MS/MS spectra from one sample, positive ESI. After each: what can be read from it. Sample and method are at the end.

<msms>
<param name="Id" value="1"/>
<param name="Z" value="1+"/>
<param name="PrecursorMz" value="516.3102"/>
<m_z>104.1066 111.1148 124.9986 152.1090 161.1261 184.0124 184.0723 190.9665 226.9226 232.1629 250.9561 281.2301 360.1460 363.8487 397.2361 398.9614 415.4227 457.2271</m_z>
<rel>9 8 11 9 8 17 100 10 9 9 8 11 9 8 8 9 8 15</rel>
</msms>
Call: lysophosphatidylcholine; LPC 18:4; C26H46NO7P; [M+H]+. tR 6.5 min.
Annotated peaks: 184.0723 = C5H15NO4P+ | 104.1066 = C5H14NO+

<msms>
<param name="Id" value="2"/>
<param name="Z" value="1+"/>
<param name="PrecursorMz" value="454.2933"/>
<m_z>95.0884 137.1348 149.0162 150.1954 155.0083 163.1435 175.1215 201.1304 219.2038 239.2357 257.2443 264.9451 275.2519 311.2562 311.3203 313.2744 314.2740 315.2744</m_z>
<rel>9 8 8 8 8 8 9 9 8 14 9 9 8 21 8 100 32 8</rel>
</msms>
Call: Level 3: LPE 16:0 | C21H44NO7P | [M+H]+. The spectrum gives chain length, not branching or attachment site. tR 6.6 min.
Annotated peaks: 313.2744 = C19H37O3+ | 311.2562 = C19H35O3+ | 239.2357 = C16H31O+

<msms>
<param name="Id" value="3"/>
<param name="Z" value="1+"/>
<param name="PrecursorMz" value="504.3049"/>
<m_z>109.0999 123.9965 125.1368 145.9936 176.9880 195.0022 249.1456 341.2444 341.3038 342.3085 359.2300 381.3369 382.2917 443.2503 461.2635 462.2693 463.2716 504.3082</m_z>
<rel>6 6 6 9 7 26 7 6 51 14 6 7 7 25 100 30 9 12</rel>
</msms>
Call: C23H48NO7P, [M+Na]+: LPE 18:0 or an isomer (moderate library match). (lysophosphatidylethanolamine). tR 7.4 min.
Annotated peaks: 504.3082 = C23H48NNaO7P+ precursor | 461.2635 = C21H43NaO7P+ | 341.3038 = C21H41O3+ | 195.0022 = C3H9NaO6P+

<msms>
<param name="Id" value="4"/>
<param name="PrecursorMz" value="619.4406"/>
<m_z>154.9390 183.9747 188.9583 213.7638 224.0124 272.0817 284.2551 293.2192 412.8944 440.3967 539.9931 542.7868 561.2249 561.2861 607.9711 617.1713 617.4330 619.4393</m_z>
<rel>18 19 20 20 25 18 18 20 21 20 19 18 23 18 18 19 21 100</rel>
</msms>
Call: No annotation. tR 7.8 min.

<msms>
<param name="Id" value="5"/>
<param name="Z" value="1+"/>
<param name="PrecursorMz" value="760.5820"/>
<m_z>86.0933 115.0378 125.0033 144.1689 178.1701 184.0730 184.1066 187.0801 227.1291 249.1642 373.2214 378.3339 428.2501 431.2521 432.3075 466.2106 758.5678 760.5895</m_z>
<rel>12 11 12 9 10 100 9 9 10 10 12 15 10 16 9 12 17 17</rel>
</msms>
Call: phosphatidylcholine; PC 34:1; C42H82NO8P; [M+H]+. tR 8.4 min.
Annotated peaks: 760.5895 = C42H83NO8P+ precursor | 249.1642 = C19H21+ | 227.1291 = C12H19O4+ | 184.0730 = C5H15NO4P+

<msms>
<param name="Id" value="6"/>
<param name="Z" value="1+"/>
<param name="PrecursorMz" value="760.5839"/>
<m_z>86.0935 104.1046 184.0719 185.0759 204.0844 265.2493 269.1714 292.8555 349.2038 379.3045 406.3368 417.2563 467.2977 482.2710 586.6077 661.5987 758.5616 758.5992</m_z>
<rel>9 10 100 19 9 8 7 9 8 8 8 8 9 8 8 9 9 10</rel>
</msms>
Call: Lipid: PC 34:1 (C42H82NO8P, [M+H]+). tR 8.7 min.
Annotated peaks: 184.0719 = C9H12O4+•

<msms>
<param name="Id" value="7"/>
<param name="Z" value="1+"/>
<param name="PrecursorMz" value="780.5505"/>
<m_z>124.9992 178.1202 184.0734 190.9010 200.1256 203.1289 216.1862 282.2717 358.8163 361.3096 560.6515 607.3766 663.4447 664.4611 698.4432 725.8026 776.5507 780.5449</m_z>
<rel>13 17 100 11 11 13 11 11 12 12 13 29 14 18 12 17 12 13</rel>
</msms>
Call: Fragments are those of a phosphatidylcholine. Mass fits PC 36:5, C44H78NO8P, as [M+H]+. Sum composition; the individual chains are not resolved. tR 9.9 min.
Annotated peaks: 780.5449 = C44H79NO8P+ precursor | 664.4611 = C42H65O4P+• | 607.3766 = C34H56O7P+ | 361.3096 = C24H41O2+ | 203.1289 = C10H19O4+ | 184.0734 = C5H15NO4P+ | 124.9992 = C2H6O4P+

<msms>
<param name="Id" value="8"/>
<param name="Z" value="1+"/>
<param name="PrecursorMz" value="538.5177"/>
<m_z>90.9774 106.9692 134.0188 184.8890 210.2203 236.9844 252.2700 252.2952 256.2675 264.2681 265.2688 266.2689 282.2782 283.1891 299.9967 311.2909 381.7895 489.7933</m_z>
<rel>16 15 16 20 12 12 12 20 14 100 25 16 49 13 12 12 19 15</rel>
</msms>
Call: Fragments are those of a ceramide. Mass fits Cer 18:1;O2/16:0, C34H67NO3, as [M+H]+. Double-bond positions are not determined. tR 12.7 min.
Annotated peaks: 282.2782 = C18H36NO+ | 264.2681 = C18H34N+ | 252.2700 = C17H34N+ | 210.2203 = C14H28N+

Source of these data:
Organism: Mus musculus
Mass spectrometer: maXis
Sex: female
Extract: methanol-water (1:1)
Genotype: germ free
Health: healthy
Method: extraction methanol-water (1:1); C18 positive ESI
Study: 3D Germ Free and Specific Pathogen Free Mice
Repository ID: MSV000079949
